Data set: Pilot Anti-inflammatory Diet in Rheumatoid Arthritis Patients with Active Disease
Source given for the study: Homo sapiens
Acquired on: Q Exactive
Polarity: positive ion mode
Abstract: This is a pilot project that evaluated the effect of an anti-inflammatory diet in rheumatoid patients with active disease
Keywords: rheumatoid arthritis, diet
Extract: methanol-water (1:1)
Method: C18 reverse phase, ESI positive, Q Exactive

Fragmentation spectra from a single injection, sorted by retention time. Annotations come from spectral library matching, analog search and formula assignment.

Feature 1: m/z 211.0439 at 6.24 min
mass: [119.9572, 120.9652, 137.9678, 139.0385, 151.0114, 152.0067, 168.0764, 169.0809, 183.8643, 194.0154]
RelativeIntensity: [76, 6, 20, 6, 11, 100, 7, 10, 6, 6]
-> Unknown.

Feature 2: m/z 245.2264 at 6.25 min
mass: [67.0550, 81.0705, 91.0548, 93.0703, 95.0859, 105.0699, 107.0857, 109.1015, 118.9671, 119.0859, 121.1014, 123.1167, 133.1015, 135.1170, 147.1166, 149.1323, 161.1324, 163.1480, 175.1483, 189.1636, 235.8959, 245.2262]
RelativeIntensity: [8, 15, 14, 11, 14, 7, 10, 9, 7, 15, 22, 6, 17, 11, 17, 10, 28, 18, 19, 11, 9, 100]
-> Main product ions: 175.1483 C13H19+, 161.1324 C12H17+, 121.1014 C9H13+. Ion formula C18H29+; adduct and structure open.

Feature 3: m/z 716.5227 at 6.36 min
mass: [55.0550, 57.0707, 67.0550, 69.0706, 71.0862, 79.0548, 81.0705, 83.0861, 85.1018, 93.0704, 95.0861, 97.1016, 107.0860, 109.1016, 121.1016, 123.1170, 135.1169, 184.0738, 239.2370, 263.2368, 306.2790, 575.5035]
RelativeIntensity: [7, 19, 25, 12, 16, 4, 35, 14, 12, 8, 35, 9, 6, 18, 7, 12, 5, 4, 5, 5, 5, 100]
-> Main product ions: 575.5035 C37H67O4+, 95.0861 C7H11+, 81.0705 C6H9+, 67.0550 C5H7+. Level 3: PE 34:2 | C39H74NO8P | [M+H]+.

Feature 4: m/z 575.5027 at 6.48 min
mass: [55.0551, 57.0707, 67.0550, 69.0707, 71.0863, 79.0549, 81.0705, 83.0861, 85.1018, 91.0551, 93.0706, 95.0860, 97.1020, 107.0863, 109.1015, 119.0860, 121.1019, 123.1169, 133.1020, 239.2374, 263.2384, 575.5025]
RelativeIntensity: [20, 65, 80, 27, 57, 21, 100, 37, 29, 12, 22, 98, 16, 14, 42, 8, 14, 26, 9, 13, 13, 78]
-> Main product ions: 95.0860 C7H11+, 81.0705 C6H9+, 67.0550 C5H7+, 57.0707 C4H9+. C37H67O4+; most likely C37H68O5 as [M+H-H2O]+. No structure assigned. Class: Glycerolipids.

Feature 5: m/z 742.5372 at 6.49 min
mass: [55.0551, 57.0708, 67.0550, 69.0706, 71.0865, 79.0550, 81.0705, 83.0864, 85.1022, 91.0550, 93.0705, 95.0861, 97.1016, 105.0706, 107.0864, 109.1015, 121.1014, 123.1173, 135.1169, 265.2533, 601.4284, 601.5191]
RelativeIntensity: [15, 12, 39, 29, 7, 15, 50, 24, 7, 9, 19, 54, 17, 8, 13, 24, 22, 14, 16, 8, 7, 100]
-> Fragments: 601.5191 C39H69O4+, 95.0861 C7H11+. Ion formula C41H77NO8P+; adduct and structure open. Class: Glycerophospholipids.

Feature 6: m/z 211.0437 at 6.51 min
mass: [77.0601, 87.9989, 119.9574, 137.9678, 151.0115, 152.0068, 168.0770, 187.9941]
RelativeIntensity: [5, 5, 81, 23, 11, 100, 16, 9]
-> Not annotated.

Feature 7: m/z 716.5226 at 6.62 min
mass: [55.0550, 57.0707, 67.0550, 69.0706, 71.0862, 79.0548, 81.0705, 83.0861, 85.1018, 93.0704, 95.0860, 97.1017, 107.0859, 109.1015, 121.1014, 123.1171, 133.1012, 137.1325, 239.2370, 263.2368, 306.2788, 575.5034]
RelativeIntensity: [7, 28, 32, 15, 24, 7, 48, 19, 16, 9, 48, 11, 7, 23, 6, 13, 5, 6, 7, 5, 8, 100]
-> Main product ions: 575.5034 C37H67O4+, 95.0860 C7H11+, 81.0705 C6H9+, 67.0550 C5H7+. [M+H]+ of PE 34:2, C39H74NO8P (rule-based lipid annotation). Only the total of carbons and double bonds is known.

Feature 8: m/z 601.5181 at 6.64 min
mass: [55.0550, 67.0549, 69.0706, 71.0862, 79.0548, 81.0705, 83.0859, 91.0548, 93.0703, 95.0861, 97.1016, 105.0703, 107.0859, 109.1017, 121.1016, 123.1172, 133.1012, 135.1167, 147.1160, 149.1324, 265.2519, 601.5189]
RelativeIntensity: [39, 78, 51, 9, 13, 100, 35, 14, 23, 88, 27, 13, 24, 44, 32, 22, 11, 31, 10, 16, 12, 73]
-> Fragments: 95.0861 C7H11+, 81.0705 C6H9+, 69.0706 C5H9+, 67.0549 C5H7+. C39H69O4+; most likely C39H70O5 as [M+H-H2O]+. No structure assigned. Class: Glycerolipids.

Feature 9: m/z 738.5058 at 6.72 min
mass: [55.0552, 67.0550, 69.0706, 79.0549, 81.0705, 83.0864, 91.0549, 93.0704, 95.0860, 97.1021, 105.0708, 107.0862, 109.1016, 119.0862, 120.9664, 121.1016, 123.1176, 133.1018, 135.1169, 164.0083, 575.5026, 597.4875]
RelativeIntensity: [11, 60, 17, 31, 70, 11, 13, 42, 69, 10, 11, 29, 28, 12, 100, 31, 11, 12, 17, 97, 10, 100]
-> Main product ions: 95.0860 C7H11+, 81.0705 C6H9+. [M+H]+ of PE 36:5, C41H72NO8P (rule-based lipid annotation).

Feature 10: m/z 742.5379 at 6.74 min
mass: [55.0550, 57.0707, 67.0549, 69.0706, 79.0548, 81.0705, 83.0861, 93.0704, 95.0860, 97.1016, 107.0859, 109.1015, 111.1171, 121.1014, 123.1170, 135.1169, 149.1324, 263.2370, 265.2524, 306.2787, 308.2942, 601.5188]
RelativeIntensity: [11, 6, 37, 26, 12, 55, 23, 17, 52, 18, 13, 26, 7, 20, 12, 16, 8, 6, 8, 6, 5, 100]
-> Level 3: PE 36:3 | C41H76NO8P | [M+H]+. Sum composition; the individual chains are not resolved.

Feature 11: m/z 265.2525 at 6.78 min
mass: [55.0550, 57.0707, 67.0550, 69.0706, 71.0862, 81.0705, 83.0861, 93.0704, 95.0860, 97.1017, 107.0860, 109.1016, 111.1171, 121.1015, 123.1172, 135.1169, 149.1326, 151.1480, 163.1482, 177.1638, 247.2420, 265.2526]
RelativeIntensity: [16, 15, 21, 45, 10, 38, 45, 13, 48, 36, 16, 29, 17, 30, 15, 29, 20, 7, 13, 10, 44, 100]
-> Peaks explained: 95.0860 C7H11+, 83.0861 C6H11+, 69.0706 C5H9+. [M+H-H2O]+ of FA 18:1, C18H34O2; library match, given at the level the spectrum supports. The chain is known only by its carbons and double bonds. (fatty acid)

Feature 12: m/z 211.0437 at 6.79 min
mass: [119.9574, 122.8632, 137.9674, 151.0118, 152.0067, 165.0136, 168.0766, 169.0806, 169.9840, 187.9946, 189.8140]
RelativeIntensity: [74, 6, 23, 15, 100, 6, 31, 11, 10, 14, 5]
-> No annotation.

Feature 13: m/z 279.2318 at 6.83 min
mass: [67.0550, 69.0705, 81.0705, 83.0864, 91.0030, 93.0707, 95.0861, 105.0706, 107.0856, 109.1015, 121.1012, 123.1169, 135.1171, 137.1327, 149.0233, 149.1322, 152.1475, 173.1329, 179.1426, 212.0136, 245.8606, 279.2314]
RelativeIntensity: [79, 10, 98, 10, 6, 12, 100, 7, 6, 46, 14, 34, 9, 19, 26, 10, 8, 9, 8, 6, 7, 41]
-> Assigned ions: 137.1327 C10H17+, 123.1169 C9H15+, 109.1015 C8H13+, 95.0861 C7H11+, 81.0705 C6H9+, 67.0550 C5H7+. Ion formula C18H31O2+; adduct and structure open. Class: Fatty Acyls.

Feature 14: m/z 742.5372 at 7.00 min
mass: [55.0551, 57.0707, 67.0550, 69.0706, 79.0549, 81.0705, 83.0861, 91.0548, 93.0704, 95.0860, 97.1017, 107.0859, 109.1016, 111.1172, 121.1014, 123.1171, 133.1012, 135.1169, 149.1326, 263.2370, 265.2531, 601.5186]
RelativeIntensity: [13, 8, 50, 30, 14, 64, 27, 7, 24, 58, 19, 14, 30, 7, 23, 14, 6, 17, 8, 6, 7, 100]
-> Fragment formulas: 109.1016 C8H13+, 95.0860 C7H11+, 83.0861 C6H11+, 81.0705 C6H9+, 69.0706 C5H9+, 67.0550 C5H7+. Fragments are those of a phosphatidylethanolamine. Mass fits PE 36:3, C41H76NO8P, as [M+H]+. Only the total of carbons and double bonds is known.

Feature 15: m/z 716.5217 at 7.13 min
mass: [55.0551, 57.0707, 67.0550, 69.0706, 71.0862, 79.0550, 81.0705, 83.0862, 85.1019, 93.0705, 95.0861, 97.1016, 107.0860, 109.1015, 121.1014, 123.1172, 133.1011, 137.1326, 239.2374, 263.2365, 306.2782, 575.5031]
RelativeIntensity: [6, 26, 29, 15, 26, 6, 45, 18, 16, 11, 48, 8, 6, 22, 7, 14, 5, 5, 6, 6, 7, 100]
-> Fragments are those of a phosphatidylethanolamine. Mass fits PE 34:2, C39H74NO8P, as [M+H]+. Sum composition; the individual chains are not resolved.

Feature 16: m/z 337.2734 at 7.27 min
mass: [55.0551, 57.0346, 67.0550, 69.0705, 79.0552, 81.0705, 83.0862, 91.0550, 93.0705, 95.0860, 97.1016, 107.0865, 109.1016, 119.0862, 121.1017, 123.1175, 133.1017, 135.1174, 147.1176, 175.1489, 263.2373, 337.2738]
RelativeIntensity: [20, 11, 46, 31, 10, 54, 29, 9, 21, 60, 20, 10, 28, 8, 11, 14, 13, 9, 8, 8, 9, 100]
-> Ion formula C21H37O3+; adduct and structure open.

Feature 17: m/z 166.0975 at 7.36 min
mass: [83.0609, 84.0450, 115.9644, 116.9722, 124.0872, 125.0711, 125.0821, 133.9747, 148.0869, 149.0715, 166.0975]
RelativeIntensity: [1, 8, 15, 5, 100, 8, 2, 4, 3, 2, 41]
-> Assigned ions: 125.0711 C6H9N2O+, 124.0872 C6H10N3+, 84.0450 C4H6NO+. Ion formula C8H12N3O+; adduct and structure open. Class: Organonitrogen compounds.

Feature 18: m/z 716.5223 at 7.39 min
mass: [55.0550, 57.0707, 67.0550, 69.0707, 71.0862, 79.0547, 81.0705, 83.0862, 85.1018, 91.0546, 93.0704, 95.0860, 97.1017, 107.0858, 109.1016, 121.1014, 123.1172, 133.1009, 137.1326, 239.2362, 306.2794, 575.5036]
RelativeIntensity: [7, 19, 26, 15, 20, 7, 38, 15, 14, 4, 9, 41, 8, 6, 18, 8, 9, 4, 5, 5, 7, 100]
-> Peaks explained: 575.5036 C37H67O4+, 95.0860 C7H11+, 81.0705 C6H9+, 67.0550 C5H7+. Level 3: PE 34:2 | C39H74NO8P | [M+H]+.

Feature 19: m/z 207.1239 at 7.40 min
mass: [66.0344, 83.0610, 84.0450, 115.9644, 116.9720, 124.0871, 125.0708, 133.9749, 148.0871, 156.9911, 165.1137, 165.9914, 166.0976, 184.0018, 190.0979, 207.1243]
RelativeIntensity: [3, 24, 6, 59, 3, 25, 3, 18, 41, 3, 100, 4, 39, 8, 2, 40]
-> Peaks explained: 165.1137 C8H13N4+, 148.0871 C8H10N3+. Ion formula C10H15N4O+; adduct and structure open.

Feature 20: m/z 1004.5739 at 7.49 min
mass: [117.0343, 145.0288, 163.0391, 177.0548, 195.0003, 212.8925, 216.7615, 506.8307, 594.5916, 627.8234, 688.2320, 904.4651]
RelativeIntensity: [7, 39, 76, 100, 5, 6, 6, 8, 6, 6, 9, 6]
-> No annotation.
